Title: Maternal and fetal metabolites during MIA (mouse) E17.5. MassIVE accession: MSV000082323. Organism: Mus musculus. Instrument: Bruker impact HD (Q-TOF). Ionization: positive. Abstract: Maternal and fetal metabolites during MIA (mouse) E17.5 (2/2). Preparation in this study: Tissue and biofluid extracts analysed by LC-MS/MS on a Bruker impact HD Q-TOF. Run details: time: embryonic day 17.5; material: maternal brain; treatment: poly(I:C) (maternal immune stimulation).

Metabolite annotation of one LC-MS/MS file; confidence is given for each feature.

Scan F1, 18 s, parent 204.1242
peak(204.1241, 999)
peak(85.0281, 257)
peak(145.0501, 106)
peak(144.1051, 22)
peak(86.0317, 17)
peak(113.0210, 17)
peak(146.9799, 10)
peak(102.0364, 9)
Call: Composition C9H18NO4+; not identified further.
Fragment ions: m/z 85.0281 C4H5O2+; m/z 145.0501 C6H9O4+; m/z 204.1241 C9H18NO4+ (precursor)

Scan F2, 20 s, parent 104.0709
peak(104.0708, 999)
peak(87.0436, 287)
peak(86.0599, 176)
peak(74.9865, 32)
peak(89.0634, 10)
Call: Likely formula C4H9NO2 ([M+H]+, ion C4H10NO2+).
Possible structures (probability): gamma-Aminobutyric acid, NCCCC(=O)O as [M+H]+, p=0.47; HBA, CC(O)CC(N)=O as [M+H]+, p=0.16; gamma-Butyrolactone, O=C1CCCO1 as [M+NH4]+, p=0.09; none of these, p=0.28
Fragment ions: m/z 86.0599 C4H8NO+; m/z 87.0436 C4H7O2+; m/z 104.0708 C4H10NO2+ (precursor)

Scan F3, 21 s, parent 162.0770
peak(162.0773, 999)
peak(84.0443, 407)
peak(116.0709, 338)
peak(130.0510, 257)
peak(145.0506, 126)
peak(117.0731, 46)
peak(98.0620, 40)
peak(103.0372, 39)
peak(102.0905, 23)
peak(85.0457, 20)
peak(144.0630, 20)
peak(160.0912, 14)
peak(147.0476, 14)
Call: Putatively Glutamic acid gamma methyl ester (C6H11NO4, [M+H]+): COC(=O)CCC(N)C(=O)O.
Fragment ions: m/z 84.0443 C4H6NO+; m/z 116.0709 C5H10NO2+; m/z 130.0510 C5H8NO3+; m/z 145.0506 C6H9O4+; m/z 162.0773 C6H12NO4+ (precursor)

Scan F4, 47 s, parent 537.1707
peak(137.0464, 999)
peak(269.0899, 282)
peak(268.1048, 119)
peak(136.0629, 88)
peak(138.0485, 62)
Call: Composition C20H25N8O10+; not identified further.
Possible structures for C10H12N4O5 [2M+H]+ (probability): Inosine, O=c1nc[nH]c2c1ncn2C1OC(CO)C(O)C1O, p=0.30; none of these, p=0.70
Fragment ions: m/z 137.0464 C5H5N4O+; m/z 268.1048 C10H14N5O4+

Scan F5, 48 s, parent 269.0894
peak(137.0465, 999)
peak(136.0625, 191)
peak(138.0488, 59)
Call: Best structure, with high confidence: Inosine, O=c1nc[nH]c2c1ncn2C1OC(CO)C(O)C1O (C10H12N4O5, [M+H]+). Likely class: Purine nucleosides.
Possible structures for C10H12N4O5 [M+H]+ (probability): Inosine, O=c1nc[nH]c2c1ncn2C1OC(CO)C(O)C1O, p=0.91; none of these, p=0.09
Fragment ions: m/z 136.0625 C7H8N2O+•; m/z 137.0465 C5H5N4O+ from *n1cnc2c(=O)nc[nH]c21

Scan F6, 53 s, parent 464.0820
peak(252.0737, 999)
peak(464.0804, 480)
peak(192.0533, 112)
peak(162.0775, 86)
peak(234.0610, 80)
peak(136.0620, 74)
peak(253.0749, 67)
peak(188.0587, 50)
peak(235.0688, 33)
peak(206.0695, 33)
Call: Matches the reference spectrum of 2-[[9-[(2S,3S,4R,5R)-3,4-dihydroxy-5-(phosphonooxymethyl)oxolan-2-yl]purin-6-yl]amino]butanedioic acid. Formula C14H18N5O11P, ion [M+H]+, structure O=C(O)CC(Nc1ncnc2c1ncn2C1OC(COP(=O)(O)O)C(O)C1O)C(=O)O.
Fragment ions: m/z 136.0620 C5H6N5+ protonated adenine; m/z 162.0775 C7H8N5+; m/z 192.0533 C5H11N3O3P+; m/z 206.0695 C6H13N3O3P+; m/z 464.0804 C14H19N5O11P+ (precursor)

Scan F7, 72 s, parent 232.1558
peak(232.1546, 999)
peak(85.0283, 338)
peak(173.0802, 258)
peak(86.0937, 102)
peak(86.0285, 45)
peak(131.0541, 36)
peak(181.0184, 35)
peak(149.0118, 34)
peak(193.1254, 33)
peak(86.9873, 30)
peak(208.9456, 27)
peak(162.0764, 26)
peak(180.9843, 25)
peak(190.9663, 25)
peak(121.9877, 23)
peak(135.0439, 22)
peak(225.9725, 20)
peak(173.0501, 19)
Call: Composition C11H22NO4+; not identified further.
Fragment ions: m/z 85.0283 C4H5O2+; m/z 162.0764 C6H12NO4+; m/z 173.0802 C8H13O4+; m/z 232.1546 C11H22NO4+ (precursor)

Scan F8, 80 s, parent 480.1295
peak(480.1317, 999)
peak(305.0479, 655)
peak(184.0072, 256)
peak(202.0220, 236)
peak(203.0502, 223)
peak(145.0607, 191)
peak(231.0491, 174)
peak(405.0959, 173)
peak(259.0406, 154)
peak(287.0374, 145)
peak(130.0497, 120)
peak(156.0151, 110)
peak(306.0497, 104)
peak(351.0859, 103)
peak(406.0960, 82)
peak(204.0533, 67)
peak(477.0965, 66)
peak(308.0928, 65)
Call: Likely formula C17H25N3O11S ([M+H]+, ion C17H26N3O11S+).
Fragment ions: m/z 130.0497 C5H8NO3+; m/z 145.0607 C5H9N2O3+; m/z 184.0072 C7H6NO3S+; m/z 202.0220 C6H6N2O6+•; m/z 305.0479 C15H13O5S+; m/z 351.0859 C12H19N2O8S+; m/z 405.0959 C15H21N2O9S+; m/z 480.1317 C17H26N3O11S+ (precursor)

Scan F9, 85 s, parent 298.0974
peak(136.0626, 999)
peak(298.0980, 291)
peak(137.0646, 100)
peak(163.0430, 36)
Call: [M+H]+ of C11H15N5O3S: 5'-methylthioadenosine, CSCC1OC(n2cnc3c(N)ncnc32)C(O)C1O, or an isomer much like it. Likely class: 5'-deoxyribonucleosides.
Possible structures for C11H15N5O3S [M+H]+ (probability): 5'-methylthioadenosine, CSCC1OC(n2cnc3c(N)ncnc32)C(O)C1O, p=0.47; none of these, p=0.53
Fragment ions: m/z 136.0626 C5H6N5+; m/z 298.0980 C11H16N5O3S+ (precursor)

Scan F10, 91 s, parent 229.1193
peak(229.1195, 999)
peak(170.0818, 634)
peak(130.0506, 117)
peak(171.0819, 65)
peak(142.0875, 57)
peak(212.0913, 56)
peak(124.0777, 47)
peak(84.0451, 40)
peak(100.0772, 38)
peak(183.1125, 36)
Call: Composition C10H17N2O4+; not identified further.
Fragment ions: m/z 84.0451 C4H6NO+; m/z 130.0506 C5H8NO3+; m/z 170.0818 C8H12NO3+; m/z 183.1125 C9H15N2O2+; m/z 212.0913 C10H14NO4+; m/z 229.1195 C10H17N2O4+ (precursor)

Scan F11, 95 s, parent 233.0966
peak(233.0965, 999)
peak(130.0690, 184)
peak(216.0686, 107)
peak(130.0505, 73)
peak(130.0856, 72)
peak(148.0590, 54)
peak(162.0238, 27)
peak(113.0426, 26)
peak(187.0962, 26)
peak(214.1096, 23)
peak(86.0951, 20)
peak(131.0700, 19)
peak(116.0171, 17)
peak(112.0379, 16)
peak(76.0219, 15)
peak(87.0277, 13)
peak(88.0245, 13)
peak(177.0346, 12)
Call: Likely formula C9H16N2O3S ([M+H]+, ion C9H17N2O3S+). Likely class: Carboxylic acids and derivatives.
Possible structures for C9H16N2O3S [M+H]+ (probability): C=CCCSCC(N)C(=O)NCC(=O)O (in silico), p=0.06; CC1(C)CSCC(C(=O)NCC(=O)O)N1 (in silico), p=0.04; none of these, p=0.90
Fragment ions: m/z 76.0219 C2H6NS+; m/z 113.0426 C6H9S+; m/z 116.0171 C4H6NOS+; m/z 130.0505 C5H8NO3+; m/z 130.0690 C6H12NS+; m/z 130.0856 C6H12NO2+; m/z 216.0686 C9H14NO3S+; m/z 233.0965 C9H17N2O3S+ (precursor)

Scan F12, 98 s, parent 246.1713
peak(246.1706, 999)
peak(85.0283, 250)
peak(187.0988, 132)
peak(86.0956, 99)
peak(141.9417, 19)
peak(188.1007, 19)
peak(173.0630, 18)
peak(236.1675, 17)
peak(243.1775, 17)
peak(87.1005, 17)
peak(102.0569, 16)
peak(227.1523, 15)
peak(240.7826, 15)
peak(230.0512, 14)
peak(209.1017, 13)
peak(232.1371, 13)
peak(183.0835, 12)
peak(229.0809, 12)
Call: Composition C12H24NO4+; not identified further.
Fragment ions: m/z 85.0283 C4H5O2+; m/z 86.0956 C5H12N+; m/z 246.1706 C12H24NO4+ (precursor)

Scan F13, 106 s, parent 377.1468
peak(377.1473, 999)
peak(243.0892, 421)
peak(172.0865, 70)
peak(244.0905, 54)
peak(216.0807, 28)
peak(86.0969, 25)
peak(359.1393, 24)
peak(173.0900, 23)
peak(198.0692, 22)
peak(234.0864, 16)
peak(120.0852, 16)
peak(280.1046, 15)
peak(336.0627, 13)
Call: [M+H]+ of C17H20N4O6: Riboflavin, Cc1cc2nc3c(=O)[nH]c(=O)nc-3n(CC(O)C(O)C(O)CO)c2cc1C, or an isomer much like it. Likely class: Pteridines and derivatives.
Possible structures for C17H20N4O6 [M+H]+ (probability): Riboflavin, Cc1cc2nc3c(=O)[nH]c(=O)nc-3n(CC(O)C(O)C(O)CO)c2cc1C, p=0.46; none of these, p=0.54
Fragment ions: m/z 86.0969 C5H12N+; m/z 172.0865 C10H10N3+; m/z 216.0807 C16H10N+; m/z 377.1473 C17H21N4O6+ (precursor)

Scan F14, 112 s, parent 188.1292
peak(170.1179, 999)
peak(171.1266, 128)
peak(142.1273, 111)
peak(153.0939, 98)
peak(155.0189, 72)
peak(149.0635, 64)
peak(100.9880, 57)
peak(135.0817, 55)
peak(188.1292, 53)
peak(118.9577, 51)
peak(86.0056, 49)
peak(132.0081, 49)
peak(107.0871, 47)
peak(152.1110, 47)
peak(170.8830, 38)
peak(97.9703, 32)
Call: Likely formula C9H17NO3 ([M+H]+, ion C9H18NO3+).
Possible structures for C9H17NO3 [M+H]+ (probability): 8-amino-7-oxononanoic acid, CC(N)C(=O)CCCCCC(=O)O, p=0.13; none of these, p=0.87
Fragment ions: m/z 170.1179 C9H16NO2+; m/z 188.1292 C9H18NO3+ (precursor)

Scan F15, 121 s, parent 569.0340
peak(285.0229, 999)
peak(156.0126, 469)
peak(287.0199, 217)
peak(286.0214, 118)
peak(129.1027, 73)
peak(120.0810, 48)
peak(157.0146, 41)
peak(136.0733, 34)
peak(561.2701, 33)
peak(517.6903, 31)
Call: Composition C20H19Cl2N8O4S2+; not identified further. Likely class: Benzene and substituted derivatives.
Fragment ions: m/z 120.0810 C8H10N+; m/z 129.1027 C6H13N2O+

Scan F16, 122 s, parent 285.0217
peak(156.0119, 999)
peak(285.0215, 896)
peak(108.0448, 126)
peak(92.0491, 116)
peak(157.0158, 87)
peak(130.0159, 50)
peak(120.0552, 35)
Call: Composition C10H10ClN4O2S+; not identified further. Likely class: Benzene and substituted derivatives.
Fragment ions: m/z 92.0491 C6H6N+; m/z 108.0448 C6H6NO+; m/z 130.0159 C4H5ClN3+; m/z 156.0119 C6H6NO2S+; m/z 285.0215 C10H10ClN4O2S+ (precursor)

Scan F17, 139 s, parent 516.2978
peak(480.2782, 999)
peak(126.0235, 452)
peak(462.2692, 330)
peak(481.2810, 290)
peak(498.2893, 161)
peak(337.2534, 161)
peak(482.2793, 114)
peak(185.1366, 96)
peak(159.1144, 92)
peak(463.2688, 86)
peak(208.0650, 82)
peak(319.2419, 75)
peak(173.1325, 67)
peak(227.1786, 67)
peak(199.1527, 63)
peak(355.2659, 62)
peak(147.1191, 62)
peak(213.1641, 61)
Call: [M+H]+ of C26H45NO7S: taurohyocholic acid, CC(CCC(=O)NCCS(=O)(=O)O)C1CCC2C3C(O)C(O)C4CC(O)CCC4(C)C3CCC12C, or an isomer much like it. Likely class: Steroids and steroid derivatives.
Possible structures for C26H45NO7S [M+H]+ (probability): taurohyocholic acid, CC(CCC(=O)NCCS(=O)(=O)O)C1CCC2C3C(O)C(O)C4CC(O)CCC4(C)C3CCC12C, p=0.27; CC(CCC(=O)NCCS(=O)(=O)O)C1CCC2C3CC(O)C4CC(O)CCC4(C)C3CC(O)C12C, p=0.07; CC(CCC(=O)NCCS(=O)(=O)O)C1CCC2C3(O)CCC4CC(O)CCC4(C)C3CC(O)C12C, p=0.05; none of these, p=0.61
Fragment ions: m/z 147.1191 C8H19S+; m/z 173.1325 C13H17+; m/z 185.1366 C11H21S+; m/z 199.1527 C12H23S+; m/z 208.0650 C7H14NO4S+; m/z 213.1641 C16H21+; m/z 227.1786 C17H23+; m/z 319.2419 C24H31+; m/z 337.2534 C24H33O+; m/z 355.2659 C21H39O2S+; m/z 462.2692 C26H40NO4S+; m/z 480.2782 C26H42NO5S+; m/z 498.2893 C26H44NO6S+

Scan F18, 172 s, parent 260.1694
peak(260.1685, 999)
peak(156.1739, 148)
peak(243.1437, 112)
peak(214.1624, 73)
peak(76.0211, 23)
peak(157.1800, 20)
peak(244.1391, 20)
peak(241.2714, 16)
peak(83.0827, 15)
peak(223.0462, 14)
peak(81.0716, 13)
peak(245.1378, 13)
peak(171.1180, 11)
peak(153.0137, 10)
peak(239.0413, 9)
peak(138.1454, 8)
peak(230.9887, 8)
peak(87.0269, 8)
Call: Likely formula C13H25NO2S ([M+H]+, ion C13H26NO2S+). Likely class: Carboxylic acids and derivatives.
Possible structures for C13H25NO2S [M+H]+ (probability): CCCCCC=CCCCNC(CS)C(=O)O, p=0.23; 2-nonyl-1,3-thiazolidine-4-carboxylic acid, CCCCCCCCCC1NC(C(=O)O)CS1, p=0.05; none of these, p=0.72
Fragment ions: m/z 76.0211 C2H6NS+; m/z 87.0269 C4H7S+; m/z 156.1739 C10H22N+; m/z 214.1624 C12H24NS+; m/z 260.1685 C13H26NO2S+ (precursor)

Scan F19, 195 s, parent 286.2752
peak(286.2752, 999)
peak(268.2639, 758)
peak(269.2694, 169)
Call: Likely formula C17H35NO2 ([M+H]+, ion C17H36NO2+).
Fragment ions: m/z 268.2639 C17H34NO+; m/z 286.2752 C17H36NO2+ (precursor)

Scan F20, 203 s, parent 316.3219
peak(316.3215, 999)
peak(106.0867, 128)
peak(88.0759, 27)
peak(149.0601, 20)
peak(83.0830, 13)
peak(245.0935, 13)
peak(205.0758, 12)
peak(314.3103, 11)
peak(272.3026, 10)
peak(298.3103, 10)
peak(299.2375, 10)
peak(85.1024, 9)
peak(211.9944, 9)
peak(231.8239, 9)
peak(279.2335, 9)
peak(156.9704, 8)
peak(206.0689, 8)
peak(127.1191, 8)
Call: Composition C19H42NO2+; not identified further.
Possible structures (probability): FA 19:0, CCCCCCCCCCCCCCCCCCC(=O)O as [M+NH4]+, p=0.26; Methyl stearate, CCCCCCCCCCCCCCCCCC(=O)OC as [M+NH4]+, p=0.15; 2-[2-hydroxyethyl(pentadecyl)amino]ethanol, CCCCCCCCCCCCCCCN(CCO)CCO as [M+H]+, p=0.04; none of these, p=0.55
Fragment ions: m/z 88.0759 C4H10NO+; m/z 106.0867 C4H12NO2+; m/z 298.3103 C19H40NO+; m/z 316.3215 C19H42NO2+ (precursor)
